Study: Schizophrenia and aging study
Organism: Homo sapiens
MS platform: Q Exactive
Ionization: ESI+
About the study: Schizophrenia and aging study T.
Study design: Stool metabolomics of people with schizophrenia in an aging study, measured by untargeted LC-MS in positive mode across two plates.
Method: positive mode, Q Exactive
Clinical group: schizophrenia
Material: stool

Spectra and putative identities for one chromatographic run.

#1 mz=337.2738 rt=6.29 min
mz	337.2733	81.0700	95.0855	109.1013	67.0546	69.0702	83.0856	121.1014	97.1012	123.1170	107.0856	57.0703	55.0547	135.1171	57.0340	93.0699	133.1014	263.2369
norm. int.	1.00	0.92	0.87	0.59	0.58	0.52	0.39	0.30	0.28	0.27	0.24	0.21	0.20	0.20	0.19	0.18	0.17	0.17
assignment	C21H37O3+ precursor	C6H9+	C7H11+	C8H13+	C5H7+	C5H9+	C6H11+	C9H13+	C7H13+	C9H15+	C8H11+	C4H9+	C4H7+	C10H15+	C3H5O+	C7H9+	C10H13+	C18H31O+
-> Ion formula C21H37O3+; adduct and structure open.

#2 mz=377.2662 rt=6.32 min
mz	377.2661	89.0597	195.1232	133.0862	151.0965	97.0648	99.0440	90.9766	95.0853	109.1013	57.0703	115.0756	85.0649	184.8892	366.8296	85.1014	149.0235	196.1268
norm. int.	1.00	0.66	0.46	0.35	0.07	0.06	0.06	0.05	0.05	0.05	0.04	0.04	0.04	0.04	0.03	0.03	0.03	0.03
assignment	C21H38NaO4+ precursor	-	-	-	C6H15O4+	C6H9O+	C5H7O2+	-	C7H11+	C8H13+	C4H9+	C6H11O2+	C5H9O+	-	-	C6H13+	-	-
-> Ion formula C21H38NaO4+; adduct and structure open. This ion alone may not settle the call.

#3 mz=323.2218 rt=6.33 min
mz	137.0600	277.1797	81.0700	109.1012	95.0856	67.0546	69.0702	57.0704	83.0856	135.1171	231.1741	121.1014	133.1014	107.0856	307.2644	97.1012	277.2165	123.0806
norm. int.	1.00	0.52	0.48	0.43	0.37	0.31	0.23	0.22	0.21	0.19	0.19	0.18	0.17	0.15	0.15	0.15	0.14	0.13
assignment	C8H9O2+	C17H25O3+	C6H9+	C8H13+	C7H11+	C5H7+	C5H9+	C4H9+	C6H11+	C10H15+	C16H23O+	C9H13+	C10H13+	C8H11+	-	C7H13+	C18H29O2+	C8H11O+
-> Ion formula C19H31O4+; adduct and structure open.

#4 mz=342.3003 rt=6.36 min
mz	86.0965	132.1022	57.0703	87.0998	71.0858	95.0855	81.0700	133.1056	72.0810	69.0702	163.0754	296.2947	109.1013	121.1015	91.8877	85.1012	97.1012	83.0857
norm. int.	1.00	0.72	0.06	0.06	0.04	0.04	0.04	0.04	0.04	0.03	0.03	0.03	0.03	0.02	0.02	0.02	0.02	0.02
assignment	C5H12N+	C6H14NO2+	C4H9+	-	C5H11+	C7H11+	C6H9+	-	-	C5H9+	-	C19H38NO+	C8H13+	-	-	C6H13+	C7H13+	C6H11+
-> Leu-C14:0, C20H39NO3, [M+H]+, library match (level 2). SMILES CCCCCCCCCCCCCC(=O)NC(CC(C)C)C(=O)O Chain isomers are possible.

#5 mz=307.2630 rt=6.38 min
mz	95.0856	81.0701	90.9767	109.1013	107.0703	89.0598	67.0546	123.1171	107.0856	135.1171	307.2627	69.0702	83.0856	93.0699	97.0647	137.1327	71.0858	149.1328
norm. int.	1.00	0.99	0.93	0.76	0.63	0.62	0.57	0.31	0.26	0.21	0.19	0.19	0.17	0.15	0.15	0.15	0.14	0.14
assignment	C7H11+	C6H9+	-	C8H13+	-	-	C5H7+	C9H15+	C8H11+	C10H15+	C20H35O2+ precursor	C5H9+	C6H11+	C7H9+	C6H9O+	C10H17+	C5H11+	C11H17+
-> Ion formula C20H35O2+; adduct and structure open.

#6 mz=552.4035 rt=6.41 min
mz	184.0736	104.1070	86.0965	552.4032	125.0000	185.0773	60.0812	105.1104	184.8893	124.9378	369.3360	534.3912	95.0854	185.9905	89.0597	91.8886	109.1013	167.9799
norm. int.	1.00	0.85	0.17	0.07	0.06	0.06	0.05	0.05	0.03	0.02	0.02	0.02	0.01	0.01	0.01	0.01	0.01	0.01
assignment	C5H15NO4P+	C5H14NO+	C5H12N+	C28H59NO7P+ precursor	C2H6O4P+	-	C3H10N+	-	-	-	-	-	-	-	-	-	-	-
-> Level 3: LPC 20:0 | C28H58NO7P | [M+H]+.

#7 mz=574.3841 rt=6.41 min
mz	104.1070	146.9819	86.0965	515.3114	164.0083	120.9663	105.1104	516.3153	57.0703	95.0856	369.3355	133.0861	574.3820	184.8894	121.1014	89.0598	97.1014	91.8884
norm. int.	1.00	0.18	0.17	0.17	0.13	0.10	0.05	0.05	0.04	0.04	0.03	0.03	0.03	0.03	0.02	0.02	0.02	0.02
assignment	C5H14NO+	C2H5NaO4P+	C5H12N+	C25H49NaO7P+	C2H8NNaO4P+	-	-	-	-	-	-	-	C28H58NNaO7P+ precursor	-	-	-	-	-
-> Ion C28H58NNaO7P+, likely [M+Na]+ of C28H58NO7P; structure open. Class: Glycerophospholipids.

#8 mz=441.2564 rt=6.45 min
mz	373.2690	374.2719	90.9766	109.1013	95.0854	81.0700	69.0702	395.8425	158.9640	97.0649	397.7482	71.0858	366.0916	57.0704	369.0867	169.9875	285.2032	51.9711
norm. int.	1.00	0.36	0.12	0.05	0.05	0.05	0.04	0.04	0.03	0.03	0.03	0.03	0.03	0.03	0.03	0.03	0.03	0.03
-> Unknown.

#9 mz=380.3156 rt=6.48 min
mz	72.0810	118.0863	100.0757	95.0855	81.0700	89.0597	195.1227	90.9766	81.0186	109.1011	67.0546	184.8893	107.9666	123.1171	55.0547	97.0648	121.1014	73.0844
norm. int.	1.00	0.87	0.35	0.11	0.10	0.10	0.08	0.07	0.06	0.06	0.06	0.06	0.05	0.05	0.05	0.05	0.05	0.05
assignment	C4H10N+	C5H12NO2+	C5H10NO+	C7H11+	C6H9+	-	-	-	-	C8H13+	C5H7+	-	-	C9H15+	C4H7+	C6H9O+	C9H13+	-
-> [M+H]+ of C23H41NO3. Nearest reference: FA 18:2 amide of norvaline; the fit is partial. Compound class: N-acyl amide.

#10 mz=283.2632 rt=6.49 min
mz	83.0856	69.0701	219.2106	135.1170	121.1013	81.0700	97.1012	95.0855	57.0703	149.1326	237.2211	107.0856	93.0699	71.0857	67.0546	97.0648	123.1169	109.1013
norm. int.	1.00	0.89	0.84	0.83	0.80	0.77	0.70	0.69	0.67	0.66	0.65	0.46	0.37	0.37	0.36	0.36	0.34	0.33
assignment	C6H11+	C5H9+	C16H27+	C10H15+	C9H13+	C6H9+	C7H13+	C7H11+	C4H9+	C11H17+	C16H29O+	C8H11+	C7H9+	C5H11+	C5H7+	C6H9O+	C9H15+	C8H13+
-> Ion formula C18H35O2+; adduct and structure open. Class: Fatty Acyls.

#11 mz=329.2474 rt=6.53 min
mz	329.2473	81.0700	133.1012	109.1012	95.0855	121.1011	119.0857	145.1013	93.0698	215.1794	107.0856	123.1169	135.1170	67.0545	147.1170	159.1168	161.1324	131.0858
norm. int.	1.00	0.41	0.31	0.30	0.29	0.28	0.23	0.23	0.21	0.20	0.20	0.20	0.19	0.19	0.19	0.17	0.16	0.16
assignment	C22H33O2+ precursor	C6H9+	C10H13+	C8H13+	C7H11+	C9H13+	C9H11+	C11H13+	C7H9+	C16H23+	C8H11+	C9H15+	C10H15+	C5H7+	C11H15+	C12H15+	C12H17+	C10H11+
-> Ion formula C22H33O2+; adduct and structure open. Class: Fatty Acyls.

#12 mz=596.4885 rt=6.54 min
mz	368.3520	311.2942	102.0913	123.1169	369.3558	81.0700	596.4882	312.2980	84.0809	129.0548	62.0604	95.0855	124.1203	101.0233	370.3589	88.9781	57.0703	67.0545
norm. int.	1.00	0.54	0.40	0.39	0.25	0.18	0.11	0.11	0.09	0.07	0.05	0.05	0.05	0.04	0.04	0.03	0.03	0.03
assignment	C23H46NO2+	C20H39O2+	C5H12NO+	C9H15+	-	C6H9+	C35H66NO6+ precursor	-	C5H10N+	C6H9O3+	C2H8NO+	C7H11+	-	C4H5O3+	-	-	-	-
-> Ion formula C35H66NO6+; adduct and structure open.
